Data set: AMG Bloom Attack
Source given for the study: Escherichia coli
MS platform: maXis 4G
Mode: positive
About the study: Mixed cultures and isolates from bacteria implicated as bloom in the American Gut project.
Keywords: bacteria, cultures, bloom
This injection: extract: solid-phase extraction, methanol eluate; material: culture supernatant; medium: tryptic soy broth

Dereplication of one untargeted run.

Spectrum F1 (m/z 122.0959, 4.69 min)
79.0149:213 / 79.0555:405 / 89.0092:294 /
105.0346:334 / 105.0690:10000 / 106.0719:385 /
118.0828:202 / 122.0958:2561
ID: Composition C8H12N+; not identified further. Estimated probability 1.00.
Annotated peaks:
  79.0555 = C6H7+
  105.0690 = C8H9+
  122.0958 = C8H12N+ precursor

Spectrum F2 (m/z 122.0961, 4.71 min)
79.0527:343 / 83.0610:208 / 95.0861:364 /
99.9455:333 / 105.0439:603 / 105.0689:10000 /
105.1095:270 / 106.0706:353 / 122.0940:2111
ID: Composition C8H12N+; not identified further. Class: Benzene and substituted derivatives. Estimated probability 1.00.
Annotated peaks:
  105.0689 = C8H9+

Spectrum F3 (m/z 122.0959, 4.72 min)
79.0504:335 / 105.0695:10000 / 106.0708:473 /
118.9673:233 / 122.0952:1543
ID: Composition C8H12N+; not identified further. Estimated probability 1.00.
Annotated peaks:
  105.0695 = C8H9+
  122.0952 = C8H12N+ precursor

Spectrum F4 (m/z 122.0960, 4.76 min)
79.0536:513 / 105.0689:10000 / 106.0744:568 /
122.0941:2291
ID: Composition C8H12N+; not identified further. Estimated probability 1.00.
Annotated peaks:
  79.0536 = C6H7+
  105.0689 = C8H9+

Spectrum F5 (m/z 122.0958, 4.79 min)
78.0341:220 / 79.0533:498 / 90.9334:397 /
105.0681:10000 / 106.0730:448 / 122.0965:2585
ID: Composition C8H12N+; not identified further. Estimated probability 1.00.
Annotated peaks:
  79.0533 = C6H7+
  105.0681 = C8H9+
  122.0965 = C8H12N+ precursor

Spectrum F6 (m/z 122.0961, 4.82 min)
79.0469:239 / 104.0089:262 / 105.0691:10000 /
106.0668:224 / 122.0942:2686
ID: Composition C8H12N+; not identified further. Class: Benzene and substituted derivatives. Estimated probability 1.00.
Annotated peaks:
  105.0691 = C8H9+

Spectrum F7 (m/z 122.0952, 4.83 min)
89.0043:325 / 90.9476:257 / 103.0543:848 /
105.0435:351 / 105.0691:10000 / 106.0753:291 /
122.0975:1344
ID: Composition C8H12N+; not identified further. Estimated probability 0.92.
Annotated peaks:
  105.0691 = C8H9+
  122.0975 = C8H12N+ precursor

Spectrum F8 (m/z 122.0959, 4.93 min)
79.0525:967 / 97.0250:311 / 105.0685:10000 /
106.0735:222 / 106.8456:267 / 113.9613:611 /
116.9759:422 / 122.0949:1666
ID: Composition C8H12N+; not identified further. Estimated probability 1.00.
Annotated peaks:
  79.0525 = C6H7+
  105.0685 = C8H9+
  122.0949 = C8H12N+ precursor

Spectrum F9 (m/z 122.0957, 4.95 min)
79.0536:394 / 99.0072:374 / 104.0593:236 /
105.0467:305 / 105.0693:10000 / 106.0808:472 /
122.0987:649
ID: Composition C8H12N+; not identified further. Estimated probability 1.00.
Annotated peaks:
  105.0693 = C8H9+

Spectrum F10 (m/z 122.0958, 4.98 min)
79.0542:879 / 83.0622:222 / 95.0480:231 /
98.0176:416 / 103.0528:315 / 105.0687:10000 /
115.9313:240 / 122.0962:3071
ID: Composition C8H12N+; not identified further. Estimated probability 1.00.
Annotated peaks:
  79.0542 = C6H7+
  105.0687 = C8H9+
  122.0962 = C8H12N+ precursor

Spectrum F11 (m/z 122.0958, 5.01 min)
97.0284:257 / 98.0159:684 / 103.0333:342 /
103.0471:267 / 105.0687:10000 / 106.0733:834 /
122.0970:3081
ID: Composition C8H12N+; not identified further. Estimated probability 0.91.
Annotated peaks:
  105.0687 = C8H9+
  122.0970 = C8H12N+ precursor

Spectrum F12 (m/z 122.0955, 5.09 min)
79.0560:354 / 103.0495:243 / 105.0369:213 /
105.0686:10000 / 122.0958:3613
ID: Composition C8H12N+; not identified further. Class: Benzene and substituted derivatives. Estimated probability 1.00.
Annotated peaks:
  105.0686 = C8H9+
  122.0958 = C8H12N+ precursor

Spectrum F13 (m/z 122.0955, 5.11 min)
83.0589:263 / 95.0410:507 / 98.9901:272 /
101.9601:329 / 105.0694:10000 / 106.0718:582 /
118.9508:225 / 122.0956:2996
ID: Composition C8H12N+; not identified further. Estimated probability 1.00.
Annotated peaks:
  105.0694 = C8H9+
  122.0956 = C8H12N+ precursor

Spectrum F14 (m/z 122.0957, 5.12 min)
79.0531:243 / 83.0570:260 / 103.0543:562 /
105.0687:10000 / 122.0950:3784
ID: Composition C8H12N+; not identified further. Estimated probability 1.00.
Annotated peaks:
  105.0687 = C8H9+
  122.0950 = C8H12N+ precursor

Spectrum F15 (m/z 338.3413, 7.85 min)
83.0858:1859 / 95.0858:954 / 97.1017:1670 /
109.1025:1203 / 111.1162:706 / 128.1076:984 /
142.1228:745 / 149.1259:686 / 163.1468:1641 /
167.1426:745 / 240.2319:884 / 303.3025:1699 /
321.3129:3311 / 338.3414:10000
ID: Level 3: C22H43NO | [M+H]+ | FA 22:1 amide or isomer.
Annotated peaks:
  83.0858 = C6H11+
  95.0858 = C7H11+
  97.1017 = C7H13+
  109.1025 = C8H13+
  111.1162 = C8H15+
  128.1076 = C7H14NO+
  142.1228 = C8H16NO+
  163.1468 = C12H19+
  240.2319 = C15H30NO+
  303.3025 = C22H39+
  321.3129 = C22H41O+
  338.3414 = C22H44NO+ precursor

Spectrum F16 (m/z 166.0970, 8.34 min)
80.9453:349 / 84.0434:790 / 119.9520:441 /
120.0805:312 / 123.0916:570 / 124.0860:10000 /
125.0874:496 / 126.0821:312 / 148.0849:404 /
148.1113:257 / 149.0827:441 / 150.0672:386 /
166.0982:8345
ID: Ion C8H12N3O+, likely [M+H]+ of C8H11N3O; structure open. Estimated probability 0.96.
Annotated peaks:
  84.0434 = C4H6NO+
  123.0916 = C7H11N2+
  124.0860 = C6H10N3+
  148.0849 = C8H10N3+
  166.0982 = C8H12N3O+ precursor
Chance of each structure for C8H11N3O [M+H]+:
  N-(4,6-dimethylpyrimidin-2-yl)acetamide, CC(=O)Nc1nc(C)cc(C)n1 0.05
  N-(2,5-dimethylpyrimidin-4-yl)acetamide, CC(=O)Nc1nc(C)ncc1C (in silico) 0.05
  something else 0.90

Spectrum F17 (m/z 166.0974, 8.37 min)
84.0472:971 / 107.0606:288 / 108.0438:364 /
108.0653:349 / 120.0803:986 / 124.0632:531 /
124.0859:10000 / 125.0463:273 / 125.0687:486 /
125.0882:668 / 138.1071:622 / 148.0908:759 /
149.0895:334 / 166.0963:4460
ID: Ion C8H12N3O+, likely [M+H]+ of C8H11N3O; structure open. Estimated probability 0.96.
Annotated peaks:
  124.0859 = C6H10N3+
  166.0963 = C8H12N3O+ precursor
Chance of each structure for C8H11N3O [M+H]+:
  N-(4,6-dimethylpyrimidin-2-yl)acetamide, CC(=O)Nc1nc(C)cc(C)n1 0.05
  N-(2,5-dimethylpyrimidin-4-yl)acetamide, CC(=O)Nc1nc(C)ncc1C (in silico) 0.05
  something else 0.90

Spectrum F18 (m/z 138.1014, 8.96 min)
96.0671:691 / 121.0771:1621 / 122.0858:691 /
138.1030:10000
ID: Ion C7H12N3+, likely [M+H]+ of C7H11N3; structure open. Estimated probability 0.90.
Annotated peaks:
  121.0771 = C7H9N2+
  138.1030 = C7H12N3+ precursor

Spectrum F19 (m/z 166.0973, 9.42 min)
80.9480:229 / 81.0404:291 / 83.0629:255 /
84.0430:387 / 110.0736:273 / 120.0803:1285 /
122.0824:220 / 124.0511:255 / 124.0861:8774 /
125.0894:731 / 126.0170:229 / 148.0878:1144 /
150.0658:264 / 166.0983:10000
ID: Ion C8H12N3O+, likely [M+H]+ of C8H11N3O; structure open. Estimated probability 0.86.
Annotated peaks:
  84.0430 = C4H6NO+
  124.0861 = C6H10N3+
  148.0878 = C8H10N3+
  166.0983 = C8H12N3O+ precursor
Chance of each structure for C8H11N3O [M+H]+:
  N-(2,4-diaminophenyl)acetamide, CC(=O)Nc1ccc(N)cc1N 0.05
  CC(=O)Nc1nc(N)ccc1C (in silico) 0.03
  CC(=O)Nc1ccc(C)c(N)n1 (in silico) 0.03
  CC(=O)Nc1cc(C)cc(N)n1 (in silico) 0.03
  something else 0.86

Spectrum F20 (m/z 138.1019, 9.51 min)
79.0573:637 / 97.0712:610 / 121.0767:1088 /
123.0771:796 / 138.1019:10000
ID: Ion C7H12N3+, likely [M+H]+ of C7H11N3; structure open. Estimated probability 0.92.
Annotated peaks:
  121.0767 = C7H9N2+
  138.1019 = C7H12N3+ precursor
Chance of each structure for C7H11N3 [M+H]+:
  2,4,6-triaminotoluene, Cc1c(N)cc(N)cc1N 0.40
  1,5-dimethyl-2-methylidenepyrimidin-4-amine, C=C1N=C(N)C(C)=CN1C 0.04
  something else 0.56

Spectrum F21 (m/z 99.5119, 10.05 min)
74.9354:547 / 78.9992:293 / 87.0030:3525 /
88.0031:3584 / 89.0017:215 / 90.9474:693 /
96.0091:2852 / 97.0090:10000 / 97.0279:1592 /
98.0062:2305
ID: Not annotated.

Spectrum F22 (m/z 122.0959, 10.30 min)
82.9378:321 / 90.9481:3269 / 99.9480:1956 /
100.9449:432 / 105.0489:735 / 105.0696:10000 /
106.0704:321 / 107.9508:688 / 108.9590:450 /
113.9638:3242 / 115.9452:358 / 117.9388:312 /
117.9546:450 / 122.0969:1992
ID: Composition C8H12N+; not identified further. Class: Benzene and substituted derivatives. Estimated probability 0.98.
Annotated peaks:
  105.0696 = C8H9+
  122.0969 = C8H12N+ precursor

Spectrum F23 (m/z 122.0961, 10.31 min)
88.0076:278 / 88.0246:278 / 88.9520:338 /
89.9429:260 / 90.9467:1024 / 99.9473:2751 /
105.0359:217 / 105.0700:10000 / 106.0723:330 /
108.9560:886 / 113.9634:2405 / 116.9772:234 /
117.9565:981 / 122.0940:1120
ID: Composition C8H12N+; not identified further. Class: Benzene and substituted derivatives. Estimated probability 0.98.
Annotated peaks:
  105.0700 = C8H9+

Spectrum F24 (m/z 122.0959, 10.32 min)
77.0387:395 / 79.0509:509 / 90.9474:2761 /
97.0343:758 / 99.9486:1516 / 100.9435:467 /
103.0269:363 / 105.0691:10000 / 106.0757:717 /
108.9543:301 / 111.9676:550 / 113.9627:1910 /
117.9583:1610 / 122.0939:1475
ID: Composition C8H12N+; not identified further. Estimated probability 0.98.
Annotated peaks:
  105.0691 = C8H9+

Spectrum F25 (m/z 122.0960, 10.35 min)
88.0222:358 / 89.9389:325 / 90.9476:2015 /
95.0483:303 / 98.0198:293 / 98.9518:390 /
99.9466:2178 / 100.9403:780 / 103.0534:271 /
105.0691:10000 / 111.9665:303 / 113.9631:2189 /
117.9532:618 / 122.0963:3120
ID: Composition C8H12N+; not identified further. Class: Benzene and substituted derivatives. Estimated probability 0.98.
Annotated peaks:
  105.0691 = C8H9+
  122.0963 = C8H12N+ precursor

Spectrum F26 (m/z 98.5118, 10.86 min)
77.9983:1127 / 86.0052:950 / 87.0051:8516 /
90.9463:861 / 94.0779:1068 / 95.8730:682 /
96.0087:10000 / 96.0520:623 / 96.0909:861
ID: Not annotated.

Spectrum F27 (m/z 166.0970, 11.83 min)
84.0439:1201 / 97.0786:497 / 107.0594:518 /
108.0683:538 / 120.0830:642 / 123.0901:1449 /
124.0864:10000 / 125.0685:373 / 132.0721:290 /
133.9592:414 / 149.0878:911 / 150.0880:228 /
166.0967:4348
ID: Ion C8H12N3O+, likely [M+H]+ of C8H11N3O; structure open. Estimated probability 0.93.
Annotated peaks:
  84.0439 = C4H6NO+
  107.0594 = C6H7N2+
  123.0901 = C7H11N2+
  124.0864 = C6H10N3+
  166.0967 = C8H12N3O+ precursor
Chance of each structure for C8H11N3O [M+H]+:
  N-(4,6-dimethylpyrimidin-2-yl)acetamide, CC(=O)Nc1nc(C)cc(C)n1 0.05
  N-(2,5-dimethylpyrimidin-4-yl)acetamide, CC(=O)Nc1nc(C)ncc1C (in silico) 0.05
  something else 0.90

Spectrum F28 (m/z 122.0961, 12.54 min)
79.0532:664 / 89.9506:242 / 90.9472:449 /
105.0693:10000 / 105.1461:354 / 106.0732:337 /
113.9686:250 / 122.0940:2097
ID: Composition C8H12N+; not identified further. Estimated probability 1.00.
Annotated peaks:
  79.0532 = C6H7+
  105.0693 = C8H9+
